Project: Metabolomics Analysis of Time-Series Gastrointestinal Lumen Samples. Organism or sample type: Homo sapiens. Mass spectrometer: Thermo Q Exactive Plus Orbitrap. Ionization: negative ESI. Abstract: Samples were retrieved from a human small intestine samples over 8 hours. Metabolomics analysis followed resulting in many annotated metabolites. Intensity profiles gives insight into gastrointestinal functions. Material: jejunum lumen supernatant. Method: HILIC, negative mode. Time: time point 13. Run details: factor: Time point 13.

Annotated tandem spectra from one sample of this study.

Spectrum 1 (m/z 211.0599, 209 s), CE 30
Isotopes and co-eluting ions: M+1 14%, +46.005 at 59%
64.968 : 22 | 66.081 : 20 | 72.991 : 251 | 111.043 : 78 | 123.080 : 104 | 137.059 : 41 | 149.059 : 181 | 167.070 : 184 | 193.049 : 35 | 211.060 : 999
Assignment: Ion C10H11O5-, likely [M-H]- of C10H12O5; structure open.
Assigned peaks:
  211.060 C10H11O5- precursor
  193.049 C10H9O4-
  167.070 C9H11O3-
  149.059 C9H9O2-
  137.059 C8H9O2-
  123.080 C8H11O-
  111.043 C6H7O2-
  72.991 C2HO3-

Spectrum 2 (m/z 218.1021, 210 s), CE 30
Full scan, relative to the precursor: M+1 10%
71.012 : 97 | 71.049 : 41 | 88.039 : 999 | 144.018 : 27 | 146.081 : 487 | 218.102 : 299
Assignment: pantothenic acid, CC(C)(CO)C(O)C(=O)NCCC(=O)O; C9H17NO5, [M-H]-. No standard was run. Likely class: Organooxygen compounds.
Assigned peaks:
  218.102 C9H16NO5- precursor
  146.081 C6H12NO3- (*NC(=O)C(O)C(C)(C)CO)
  88.039 C3H6NO2-
  71.049 C4H7O- (*C(C)(C)CO)
  71.012 C3H3O2-
Ranked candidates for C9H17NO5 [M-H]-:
  pantothenic acid, CC(C)(CO)C(O)C(=O)NCCC(=O)O: 97%
  other: 3%

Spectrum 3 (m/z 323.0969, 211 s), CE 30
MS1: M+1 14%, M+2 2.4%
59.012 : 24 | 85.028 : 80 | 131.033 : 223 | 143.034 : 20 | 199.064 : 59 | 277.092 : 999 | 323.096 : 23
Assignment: Tentative composition C12H19O10-.
Assigned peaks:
  323.096 C12H19O10- precursor
  277.092 C11H17O8-
  131.033 C5H7O4-
  85.028 C4H5O2-

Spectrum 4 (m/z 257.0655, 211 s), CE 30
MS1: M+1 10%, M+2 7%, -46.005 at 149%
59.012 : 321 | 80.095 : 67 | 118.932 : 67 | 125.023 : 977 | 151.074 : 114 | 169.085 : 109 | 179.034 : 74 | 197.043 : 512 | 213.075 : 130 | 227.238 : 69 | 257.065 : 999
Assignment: Ion formula C11H13O7-; adduct and structure open.
Assigned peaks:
  257.065 C11H13O7- precursor
  213.075 C10H13O5-
  197.043 C9H9O5-
  179.034 C9H7O4-
  169.085 C9H13O3-
  151.074 C9H11O2-
  125.023 C6H5O3-
  59.012 C2H3O2-

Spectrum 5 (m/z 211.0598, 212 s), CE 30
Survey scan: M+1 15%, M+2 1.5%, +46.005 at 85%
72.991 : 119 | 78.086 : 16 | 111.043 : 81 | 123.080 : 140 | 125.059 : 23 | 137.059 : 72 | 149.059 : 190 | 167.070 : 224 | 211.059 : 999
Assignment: Ion C10H11O5-, likely [M-H]- of C10H12O5; structure open.
Assigned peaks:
  211.059 C10H11O5- precursor
  167.070 C9H11O3-
  149.059 C9H9O2-
  137.059 C8H9O2-
  125.059 C7H9O2-
  123.080 C8H11O-
  111.043 C6H7O2-
  72.991 C2HO3-

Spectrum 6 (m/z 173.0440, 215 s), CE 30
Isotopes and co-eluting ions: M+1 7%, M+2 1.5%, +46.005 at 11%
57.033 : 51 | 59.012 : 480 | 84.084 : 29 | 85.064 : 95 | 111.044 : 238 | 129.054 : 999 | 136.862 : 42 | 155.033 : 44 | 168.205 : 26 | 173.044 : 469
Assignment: Ion formula C7H9O5-; adduct and structure open.
Assigned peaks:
  173.044 C7H9O5- precursor
  155.033 C7H7O4-
  129.054 C6H9O3-
  111.044 C6H7O2-
  85.064 C5H9O-
  59.012 C2H3O2-
  57.033 C3H5O-

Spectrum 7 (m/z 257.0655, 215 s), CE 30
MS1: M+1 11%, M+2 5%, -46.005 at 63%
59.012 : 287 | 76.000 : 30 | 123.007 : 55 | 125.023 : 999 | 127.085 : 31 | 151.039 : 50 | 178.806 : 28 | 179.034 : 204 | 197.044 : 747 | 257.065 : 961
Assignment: Ion formula C11H13O7-; adduct and structure open.
Assigned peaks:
  257.065 C11H13O7- precursor
  197.044 C9H9O5-
  179.034 C9H7O4-
  151.039 C8H7O3-
  125.023 C6H5O3-
  59.012 C2H3O2-

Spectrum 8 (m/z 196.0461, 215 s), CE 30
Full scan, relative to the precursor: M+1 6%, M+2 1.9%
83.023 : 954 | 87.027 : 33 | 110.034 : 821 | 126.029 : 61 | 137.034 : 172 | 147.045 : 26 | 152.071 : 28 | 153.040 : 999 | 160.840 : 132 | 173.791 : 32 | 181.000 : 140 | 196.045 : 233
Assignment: C6H6N5O3- fits the precursor and fragments; [M-H]- of C6H7N5O3. Structure not assigned.
Assigned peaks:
  196.045 C6H6N5O3- precursor
  153.040 C5H5N4O2-
  126.029 C4H4N3O2-
  110.034 C4H4N3O-
  83.023 C3H3N2O-

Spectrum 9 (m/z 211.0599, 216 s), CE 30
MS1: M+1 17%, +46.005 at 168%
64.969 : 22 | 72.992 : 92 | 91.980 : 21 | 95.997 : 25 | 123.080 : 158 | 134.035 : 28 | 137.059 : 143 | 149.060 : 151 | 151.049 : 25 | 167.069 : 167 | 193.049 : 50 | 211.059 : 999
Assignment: Ion C10H11O5-, likely [M-H]- of C10H12O5; structure open.
Assigned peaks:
  211.059 C10H11O5- precursor
  193.049 C10H9O4-
  167.069 C9H11O3-
  149.060 C9H9O2-
  137.059 C8H9O2-
  123.080 C8H11O-
  72.992 C2HO3-

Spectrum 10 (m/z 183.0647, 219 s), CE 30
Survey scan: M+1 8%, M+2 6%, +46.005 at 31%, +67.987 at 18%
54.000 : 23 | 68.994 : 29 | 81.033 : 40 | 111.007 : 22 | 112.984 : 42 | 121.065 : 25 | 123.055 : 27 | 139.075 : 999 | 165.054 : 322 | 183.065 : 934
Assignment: Ion formula C9H11O4-; adduct and structure open.
Assigned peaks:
  183.065 C9H11O4- precursor
  165.054 C9H9O3-
  139.075 C8H11O2-
  81.033 C5H5O-

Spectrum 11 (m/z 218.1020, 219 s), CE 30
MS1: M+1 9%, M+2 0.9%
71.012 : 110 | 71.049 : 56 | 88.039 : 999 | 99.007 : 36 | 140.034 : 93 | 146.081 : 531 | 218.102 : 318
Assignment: pantothenic acid, CC(C)(CO)C(O)C(=O)NCCC(=O)O; C9H17NO5, [M-H]-. No standard was run.
Assigned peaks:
  218.102 C9H16NO5- precursor
  146.081 C6H12NO3- (*NC(=O)C(O)C(C)(C)CO)
  140.034 C6H6NO3-
  88.039 C3H6NO2-
  71.049 C4H7O- (*C(C)(C)CO)
  71.012 C3H3O2-
Ranked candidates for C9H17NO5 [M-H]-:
  pantothenic acid, CC(C)(CO)C(O)C(=O)NCCC(=O)O: 97%
  other: 3%

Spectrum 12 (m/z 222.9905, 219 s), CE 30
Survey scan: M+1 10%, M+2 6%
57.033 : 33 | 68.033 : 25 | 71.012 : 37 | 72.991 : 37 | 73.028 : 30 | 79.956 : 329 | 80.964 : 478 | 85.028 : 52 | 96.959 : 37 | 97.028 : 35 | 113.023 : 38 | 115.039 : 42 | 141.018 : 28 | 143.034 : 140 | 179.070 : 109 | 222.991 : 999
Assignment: Ion C6H7O7S-, likely [M-H]- of C6H8O7S; structure open.
Assigned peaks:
  222.991 C6H7O7S- precursor
  143.034 C6H7O4-
  141.018 C6H5O4-
  115.039 C5H7O3-
  113.023 C5H5O3-
  97.028 C5H5O2-
  96.959 HO4S-
  85.028 C4H5O2-
  80.964 HO3S-
  73.028 C3H5O2-
  72.991 C2HO3-
  71.012 C3H3O2-
  57.033 C3H5O-
